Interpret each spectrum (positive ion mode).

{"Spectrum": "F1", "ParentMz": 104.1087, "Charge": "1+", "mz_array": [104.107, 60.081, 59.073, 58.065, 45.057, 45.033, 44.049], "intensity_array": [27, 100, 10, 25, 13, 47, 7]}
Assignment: Ion formula C5H14NO+; adduct and structure open. (p = 0.92). RT 1342 s.
Peak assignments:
104.107: precursor
60.081: C3H10N+ (C2H4O lost)
58.065: C3H8N+ (C2H6O lost)
45.033: C2H5O+ (C3H9N lost)
44.049: C2H6N+ (C3H8O lost)

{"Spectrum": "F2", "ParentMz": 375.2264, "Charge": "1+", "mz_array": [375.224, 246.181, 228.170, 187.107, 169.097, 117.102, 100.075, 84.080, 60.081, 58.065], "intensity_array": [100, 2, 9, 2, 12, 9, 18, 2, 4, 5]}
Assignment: Ion formula C16H31N4O6+; adduct and structure open. Likely class: Carboxylic acids and derivatives. (p = 0.93). RT 1246 s.
Peak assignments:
375.224: precursor
246.181: C11H24N3O3+
228.170: C11H22N3O2+
187.107: C8H15N2O3+
169.097: C8H13N2O2+
117.102: C5H13N2O+
100.075: C5H10NO+
84.080: C5H10N+
60.081: C3H10N+
58.065: C3H8N+

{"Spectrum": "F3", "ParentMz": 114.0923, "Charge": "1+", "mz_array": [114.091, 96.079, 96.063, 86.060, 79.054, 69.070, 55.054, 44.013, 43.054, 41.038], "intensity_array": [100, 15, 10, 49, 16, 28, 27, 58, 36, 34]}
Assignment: Level 3: C6H11NO | [M+H]+ | Caprolactam or isomer | C1CCNC(=O)CC1 Could also be Cyclohexanone oxime (ON=C1CCCCC1). Class: Organoheterocyclic compounds > Lactams. RT 1775 s.
Peak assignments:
114.091: precursor
79.054: C6H7+ (H2O + NH3 lost)
69.070: C5H9+ (CH3NO lost)
55.054: C4H7+ (C2H5NO lost)
44.013: CH2NO+ (C5H10 lost)
43.054: C3H7+ (C3H5NO lost)
41.038: C3H5+ (C3H7NO lost)

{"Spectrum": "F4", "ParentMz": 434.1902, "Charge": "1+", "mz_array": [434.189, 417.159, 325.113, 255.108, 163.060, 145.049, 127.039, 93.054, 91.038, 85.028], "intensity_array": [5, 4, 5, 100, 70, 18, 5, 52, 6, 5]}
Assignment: Ion C15H32NO13+, likely [M+NH4]+ of C15H28O13; structure open. Likely class: Glycerolipids. (p = 0.94). RT 1088 s.
Peak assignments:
434.189: precursor
417.159: C15H29O13+ (NH3 lost)
325.113: C12H21O10+
255.108: C9H19O8+
163.060: C6H11O5+
145.049: C6H9O4+
127.039: C6H7O3+
93.054: C3H9O3+
91.038: C3H7O3+
85.028: C4H5O2+
Candidates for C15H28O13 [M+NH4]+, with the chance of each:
OCC(O)COC1OC(COC2OC(CO)C(O)C(O)C2O)C(O)C(O)C1O (9%)
OCC1OC(OCC(O)COC2OC(CO)C(O)C(O)C2O)C(O)C(O)C1O (5%)
2-(D-glucopyranosyloxy)-3-hydroxypropyl D-galactopyranoside, OCC(COC1OC(CO)C(O)C(O)C1O)OC1OC(CO)C(O)C(O)C1O (4%)
none of these (82%)

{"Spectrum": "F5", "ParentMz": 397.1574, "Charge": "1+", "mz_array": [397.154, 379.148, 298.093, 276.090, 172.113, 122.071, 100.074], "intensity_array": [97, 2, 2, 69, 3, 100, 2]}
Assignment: Formula only (level 4): C18H17FN8O2, [M+H]+. RT 1278 s.

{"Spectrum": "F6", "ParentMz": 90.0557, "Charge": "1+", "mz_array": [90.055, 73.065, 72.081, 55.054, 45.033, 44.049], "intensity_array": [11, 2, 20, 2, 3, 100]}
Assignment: Ion C3H8NO2+, likely [M+H]+ of C3H7NO2; structure open. Likely class: Carboxylic acids and derivatives. (p = 0.98). RT 957 s.
Peak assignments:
90.055: precursor
44.049: C2H6N+ (CH2O2 lost)
Candidates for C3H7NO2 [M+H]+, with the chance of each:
Alanine, CC(N)C(=O)O (25%)
Sarcosine, CNCC(=O)O (13%)
none of these (62%)

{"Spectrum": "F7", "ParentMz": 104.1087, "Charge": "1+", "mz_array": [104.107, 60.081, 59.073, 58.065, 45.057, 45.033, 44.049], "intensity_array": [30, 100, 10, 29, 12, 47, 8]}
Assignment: Ion formula C5H14NO+; adduct and structure open. Likely class: Organonitrogen compounds. (p = 0.92). RT 1293 s.
Peak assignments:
104.107: precursor
60.081: C3H10N+ (C2H4O lost)
58.065: C3H8N+ (C2H6O lost)
45.033: C2H5O+ (C3H9N lost)
44.049: C2H6N+ (C3H8O lost)

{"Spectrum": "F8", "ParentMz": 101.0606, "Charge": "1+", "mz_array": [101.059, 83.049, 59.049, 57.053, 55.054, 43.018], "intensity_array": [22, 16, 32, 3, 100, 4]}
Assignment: Ion formula C5H9O2+; adduct and structure open. (p = 1.00). RT 1044 s.
Peak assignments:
101.059: precursor
83.049: C5H7O+ (H2O lost)
59.049: C3H7O+ (C2H2O lost)
55.054: C4H7+ (CH2O2 lost)
43.018: C2H3O+ (C3H6O lost)

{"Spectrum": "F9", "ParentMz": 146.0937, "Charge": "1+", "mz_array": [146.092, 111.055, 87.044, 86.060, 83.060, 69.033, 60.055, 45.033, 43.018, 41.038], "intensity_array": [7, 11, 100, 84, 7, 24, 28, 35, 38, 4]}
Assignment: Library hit: 4-guanidinobutanoic acid; C5H11N3O2; [M+H]+; N=C(N)NCCCC(=O)O. RT 1017 s.
Peak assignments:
146.092: precursor
111.055: C5H7N2O+ (H2O + NH3 lost)
87.044: C4H7O2+ (*CCCC(=O)O)
86.060: C4H8NO+ (CH4N2O lost)
83.060: C4H7N2+ (CH5NO2 lost)
69.033: C4H5O+ (CH7N3O lost)
45.033: C2H5O+
43.018: C2H3O+
41.038: C3H5+

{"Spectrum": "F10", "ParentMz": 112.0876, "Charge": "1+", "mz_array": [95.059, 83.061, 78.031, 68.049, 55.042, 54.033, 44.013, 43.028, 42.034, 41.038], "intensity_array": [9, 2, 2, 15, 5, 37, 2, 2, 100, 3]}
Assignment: Ion C5H10N3+, likely [M+H]+ of C5H9N3; structure open. (p = 0.99). RT 1836 s.
Peak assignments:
95.059: C5H7N2+ (NH3 lost)
68.049: C4H6N+ (CH4N2 lost)
54.033: C3H4N+ (C2H6N2 lost)
42.034: C2H4N+ (C3H6N2 lost)

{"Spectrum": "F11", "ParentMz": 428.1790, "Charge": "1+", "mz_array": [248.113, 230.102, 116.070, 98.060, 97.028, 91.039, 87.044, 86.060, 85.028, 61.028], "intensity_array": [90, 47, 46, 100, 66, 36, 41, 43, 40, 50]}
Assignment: Ion C16H30NO12+, likely [M+H]+ of C16H29NO12; structure open. (p = 0.96). RT 1114 s.
Peak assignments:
248.113: C10H18NO6+
230.102: C10H16NO5+
116.070: C5H10NO2+
98.060: C5H8NO+
97.028: C5H5O2+
91.039: C3H7O3+
87.044: C4H7O2+
86.060: C4H8NO+
85.028: C4H5O2+
61.028: C2H5O2+

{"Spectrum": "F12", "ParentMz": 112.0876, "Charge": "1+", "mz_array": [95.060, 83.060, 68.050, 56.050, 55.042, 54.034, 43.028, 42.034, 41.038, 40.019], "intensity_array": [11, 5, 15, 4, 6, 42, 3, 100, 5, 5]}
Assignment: Ion C5H10N3+, likely [M+H]+ of C5H9N3; structure open. (p = 0.99). RT 1806 s.
Peak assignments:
95.060: C5H7N2+ (NH3 lost)
83.060: C4H7N2+ (CH3N lost)
68.050: C4H6N+ (CH4N2 lost)
54.034: C3H4N+ (C2H6N2 lost)
42.034: C2H4N+ (C3H6N2 lost)
41.038: C3H5+ (C2H5N3 lost)
40.019: C2H2N+ (C3H8N2 lost)

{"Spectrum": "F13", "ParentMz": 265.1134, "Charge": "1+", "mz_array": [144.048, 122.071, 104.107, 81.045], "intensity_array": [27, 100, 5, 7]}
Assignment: Ion formula C12H17N4OS+; adduct and structure open. Likely class: Diazines. (p = 1.00). RT 1421 s.
Peak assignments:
144.048: C6H10NOS+
122.071: C6H8N3+
81.045: C4H5N2+

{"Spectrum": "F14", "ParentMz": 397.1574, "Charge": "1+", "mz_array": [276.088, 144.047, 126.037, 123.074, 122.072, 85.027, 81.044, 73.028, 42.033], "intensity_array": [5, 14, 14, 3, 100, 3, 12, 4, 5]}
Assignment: Unassigned. RT 1279 s.

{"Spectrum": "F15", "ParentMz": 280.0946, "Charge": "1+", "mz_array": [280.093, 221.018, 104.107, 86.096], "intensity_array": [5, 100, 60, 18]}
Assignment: [M+Na]+ of C8H20NO6P: Glycero-3-phosphocholine, C[N+](C)(C)CCOP(=O)([O-])OCC(O)CO. (p = 0.98). RT 974 s.
Peak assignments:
280.093: precursor
221.018: C5H11NaO6P+ (*CCOP(=O)([O-])OCC(O)CO)
104.107: C5H14NO+ choline
86.096: C5H12N+
Candidates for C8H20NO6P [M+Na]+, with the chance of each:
Glycero-3-phosphocholine, C[N+](C)(C)CCOP(=O)([O-])OCC(O)CO (98%)
none of these (2%)

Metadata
Sample origin: Mus musculus
MS platform: Agilent 6545 series quadrupole
Preparation in this study: Feces extracted with methanol-water (3:1) with 13C/15N internal standards; ZIC-pHILIC HILIC LC, Agilent 6545 QTOF, positive mode, data-dependent MS/MS, m/z 85-1200.
Sample metadata: material: feces; mouse group: B; time: day 6; strain: C57BL/6
Study: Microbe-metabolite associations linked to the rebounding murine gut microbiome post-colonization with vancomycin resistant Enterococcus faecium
